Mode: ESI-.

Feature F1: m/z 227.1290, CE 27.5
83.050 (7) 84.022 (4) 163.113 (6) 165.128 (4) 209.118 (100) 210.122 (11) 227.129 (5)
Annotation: Ion formula C12H19O4-; adduct and structure open. Confidence 1.00.
Fragment ions: m/z 227.129 precursor | m/z 209.118 C12H17O3- (loss of H2O) | m/z 165.128 C11H17O- (loss of CH2O3) | m/z 163.113 C11H15O- (loss of CH2O2 + H2O) | m/z 83.050 C5H7O-

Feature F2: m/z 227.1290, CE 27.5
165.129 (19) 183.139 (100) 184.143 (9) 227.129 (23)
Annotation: Ion formula C12H19O4-; adduct and structure open. Likely class: Fatty Acyls. Confidence 1.00.
Fragment ions: m/z 227.129 precursor | m/z 183.139 C11H19O2- (loss of CO2) | m/z 165.129 C11H17O- (loss of CH2O3)

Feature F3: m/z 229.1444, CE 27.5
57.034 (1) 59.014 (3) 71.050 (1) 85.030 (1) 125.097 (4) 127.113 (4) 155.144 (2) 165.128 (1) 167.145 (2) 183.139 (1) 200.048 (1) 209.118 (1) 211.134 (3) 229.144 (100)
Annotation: Ion formula C12H21O4-; adduct and structure open. Confidence 1.00.
Fragment ions: m/z 229.144 precursor | m/z 211.134 C12H19O3- (loss of H2O) | m/z 183.139 C11H19O2- (loss of CH2O2) | m/z 167.145 C11H19O- (loss of CH2O3) | m/z 165.128 C11H17O- (loss of CH2O2 + H2O) | m/z 155.144 C10H19O- (loss of C2H2O3) | m/z 127.113 C8H15O- | m/z 125.097 C8H13O- | m/z 85.030 C4H5O2- | m/z 71.050 C4H7O- | m/z 59.014 C2H3O2- | m/z 57.034 C3H5O-

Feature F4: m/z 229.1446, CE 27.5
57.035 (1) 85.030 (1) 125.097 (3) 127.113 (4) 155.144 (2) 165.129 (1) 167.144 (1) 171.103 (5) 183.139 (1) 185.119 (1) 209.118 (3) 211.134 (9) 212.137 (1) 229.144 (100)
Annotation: Ion formula C12H21O4-; adduct and structure open. Confidence 1.00.
Fragment ions: m/z 229.144 precursor | m/z 211.134 C12H19O3- (loss of H2O) | m/z 185.119 C10H17O3- (loss of C2H4O) | m/z 183.139 C11H19O2- (loss of CH2O2) | m/z 171.103 C9H15O3- (loss of C3H6O) | m/z 167.144 C11H19O- (loss of CH2O3) | m/z 165.129 C11H17O- (loss of CH2O2 + H2O) | m/z 155.144 C10H19O- (loss of C2H2O3) | m/z 127.113 C8H15O- | m/z 125.097 C8H13O- | m/z 85.030 C4H5O2- | m/z 57.035 C3H5O-

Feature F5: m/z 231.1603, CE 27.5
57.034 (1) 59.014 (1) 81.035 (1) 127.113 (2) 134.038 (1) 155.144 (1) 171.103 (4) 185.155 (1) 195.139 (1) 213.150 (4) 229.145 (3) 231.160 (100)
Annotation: Ion formula C12H23O4-; adduct and structure open. Confidence 1.00.
Fragment ions: m/z 231.160 precursor | m/z 213.150 C12H21O3- (loss of H2O) | m/z 195.139 C12H19O2- (loss of 2 H2O) | m/z 185.155 C11H21O2- (loss of CH2O2) | m/z 171.103 C9H15O3- (loss of C3H8O) | m/z 155.144 C10H19O- (loss of C2H4O3) | m/z 127.113 C8H15O- | m/z 81.035 C5H5O- | m/z 59.014 C2H3O2- | m/z 57.034 C3H5O-

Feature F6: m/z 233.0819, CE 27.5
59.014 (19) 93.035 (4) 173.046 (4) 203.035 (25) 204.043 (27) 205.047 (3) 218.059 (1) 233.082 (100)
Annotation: Ion formula C13H13O4-; adduct and structure open. Likely class: Benzopyrans. Confidence 1.00.
Fragment ions: m/z 233.082 precursor | m/z 204.043 C11H8O4-• | m/z 203.035 C11H7O4- (loss of C2H6) | m/z 93.035 C6H5O- | m/z 59.014 C2H3O2-

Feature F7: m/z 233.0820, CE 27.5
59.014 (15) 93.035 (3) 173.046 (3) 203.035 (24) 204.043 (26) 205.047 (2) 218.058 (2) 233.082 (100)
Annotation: Ion formula C13H13O4-; adduct and structure open. Likely class: Benzopyrans. Confidence 1.00.
Fragment ions: m/z 233.082 precursor | m/z 204.043 C11H8O4-• | m/z 203.035 C11H7O4- (loss of C2H6) | m/z 93.035 C6H5O- | m/z 59.014 C2H3O2-

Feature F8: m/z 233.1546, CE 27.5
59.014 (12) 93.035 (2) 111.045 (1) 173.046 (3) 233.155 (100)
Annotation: Ion formula C15H21O2-; adduct and structure open. Confidence 0.99.
Fragment ions: m/z 233.155 precursor | m/z 111.045 C6H7O2- | m/z 93.035 C6H5O- | m/z 59.014 C2H3O2-

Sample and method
Study organism: Hypericum longistylum
MS platform: Q Exactive
Study: Reference metabolome of Hypericum longistylum, several tissues, redundant spectra removed
